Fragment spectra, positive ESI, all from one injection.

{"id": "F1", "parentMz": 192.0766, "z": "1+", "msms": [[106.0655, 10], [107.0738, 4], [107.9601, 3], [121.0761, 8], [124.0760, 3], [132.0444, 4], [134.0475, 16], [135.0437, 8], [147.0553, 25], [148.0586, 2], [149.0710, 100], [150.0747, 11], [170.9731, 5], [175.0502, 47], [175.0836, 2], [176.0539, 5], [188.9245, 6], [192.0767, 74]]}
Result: The ion is C9H10N3O2+. Retention 44 s.
Assigned peaks: 192.0767: C9H10N3O2+ precursor; 175.0502: C9H7N2O2+; 149.0710: C8H9N2O+; 147.0553: C8H7N2O+; 135.0437: C8H7O2+; 134.0475: C7H6N2O+•; 121.0761: C7H9N2+; 106.0655: C7H8N+

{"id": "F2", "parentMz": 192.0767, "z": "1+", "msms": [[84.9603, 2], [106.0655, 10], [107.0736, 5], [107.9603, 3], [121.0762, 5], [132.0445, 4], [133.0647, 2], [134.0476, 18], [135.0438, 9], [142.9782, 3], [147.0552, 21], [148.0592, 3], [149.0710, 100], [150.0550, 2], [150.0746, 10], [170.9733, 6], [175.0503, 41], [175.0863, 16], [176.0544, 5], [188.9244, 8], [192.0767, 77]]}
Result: The ion is C9H10N3O2+. Retention 39 s.
Assigned peaks: 192.0767: C9H10N3O2+ precursor; 175.0503: C9H7N2O2+; 149.0710: C8H9N2O+; 147.0552: C8H7N2O+; 135.0438: C8H7O2+; 134.0476: C7H6N2O+•; 121.0762: C7H9N2+; 106.0655: C7H8N+

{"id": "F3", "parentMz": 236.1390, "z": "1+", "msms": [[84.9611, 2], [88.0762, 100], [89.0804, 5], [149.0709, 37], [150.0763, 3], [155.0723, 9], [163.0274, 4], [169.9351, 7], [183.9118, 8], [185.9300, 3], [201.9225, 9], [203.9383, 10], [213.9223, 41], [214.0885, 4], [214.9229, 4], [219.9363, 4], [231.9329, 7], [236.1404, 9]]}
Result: C12H18N3O2+; most likely C12H17N3O2 as [M+H]+. No structure assigned. Retention 52 s.
Assigned peaks: 236.1404: C12H18N3O2+ precursor; 149.0709: C8H9N2O+; 88.0762: C4H10NO+
Chance of each structure for C12H17N3O2 [M+H]+: N-(3-amino-4-methylphenyl)morpholine-4-carboxamide, Cc1ccc(NC(=O)N2CCOCC2)cc1N (0.23); N-(5-amino-2-methylphenyl)morpholine-4-carboxamide, Cc1ccc(N)cc1NC(=O)N1CCOCC1 (0.05); other (0.72)

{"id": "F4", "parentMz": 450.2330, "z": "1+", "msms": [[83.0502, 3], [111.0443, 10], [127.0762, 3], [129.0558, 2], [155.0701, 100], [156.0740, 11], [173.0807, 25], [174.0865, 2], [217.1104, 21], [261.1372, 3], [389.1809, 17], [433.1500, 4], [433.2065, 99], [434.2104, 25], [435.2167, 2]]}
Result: The ion is C20H36NO10+. Retention 71 s.
Assigned peaks: 433.2065: C20H33O10+; 389.1809: C18H29O9+; 217.1104: C13H15NO2+•; 173.0807: C8H13O4+; 111.0443: C6H7O2+

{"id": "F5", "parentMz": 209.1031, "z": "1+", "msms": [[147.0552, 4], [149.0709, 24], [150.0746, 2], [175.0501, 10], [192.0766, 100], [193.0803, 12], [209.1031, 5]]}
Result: The ion is C9H13N4O2+. Retention 43 s.
Assigned peaks: 209.1031: C9H13N4O2+ precursor; 192.0766: C9H10N3O2+; 149.0709: C8H9N2O+

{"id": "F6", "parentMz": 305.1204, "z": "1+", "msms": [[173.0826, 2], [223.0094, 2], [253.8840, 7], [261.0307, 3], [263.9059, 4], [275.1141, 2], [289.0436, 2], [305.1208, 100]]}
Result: No annotation. Retention 42 s.

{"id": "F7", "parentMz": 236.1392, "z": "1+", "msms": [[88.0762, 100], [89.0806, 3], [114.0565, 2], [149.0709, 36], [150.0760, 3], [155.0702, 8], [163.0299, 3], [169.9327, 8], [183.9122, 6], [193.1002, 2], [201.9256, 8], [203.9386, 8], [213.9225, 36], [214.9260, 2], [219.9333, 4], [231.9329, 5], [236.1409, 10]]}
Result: C12H18N3O2+; most likely C12H17N3O2 as [M+H]+. No structure assigned. Retention 64 s.
Assigned peaks: 236.1409: C12H18N3O2+ precursor; 149.0709: C8H9N2O+; 88.0762: C4H10NO+
Chance of each structure for C12H17N3O2 [M+H]+: N-(3-amino-4-methylphenyl)morpholine-4-carboxamide, Cc1ccc(NC(=O)N2CCOCC2)cc1N (0.23); N-(5-amino-2-methylphenyl)morpholine-4-carboxamide, Cc1ccc(N)cc1NC(=O)N1CCOCC1 (0.05); other (0.72)

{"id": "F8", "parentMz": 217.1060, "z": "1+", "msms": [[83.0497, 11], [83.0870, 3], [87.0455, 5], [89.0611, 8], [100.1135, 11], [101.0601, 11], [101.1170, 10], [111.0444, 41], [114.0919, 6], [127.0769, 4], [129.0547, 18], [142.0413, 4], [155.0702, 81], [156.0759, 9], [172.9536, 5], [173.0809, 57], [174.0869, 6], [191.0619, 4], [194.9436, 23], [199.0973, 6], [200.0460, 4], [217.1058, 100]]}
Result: Not annotated. Retention 41 s.

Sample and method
Source: Homo sapiens
Mass spectrometer: Q Exactive
Study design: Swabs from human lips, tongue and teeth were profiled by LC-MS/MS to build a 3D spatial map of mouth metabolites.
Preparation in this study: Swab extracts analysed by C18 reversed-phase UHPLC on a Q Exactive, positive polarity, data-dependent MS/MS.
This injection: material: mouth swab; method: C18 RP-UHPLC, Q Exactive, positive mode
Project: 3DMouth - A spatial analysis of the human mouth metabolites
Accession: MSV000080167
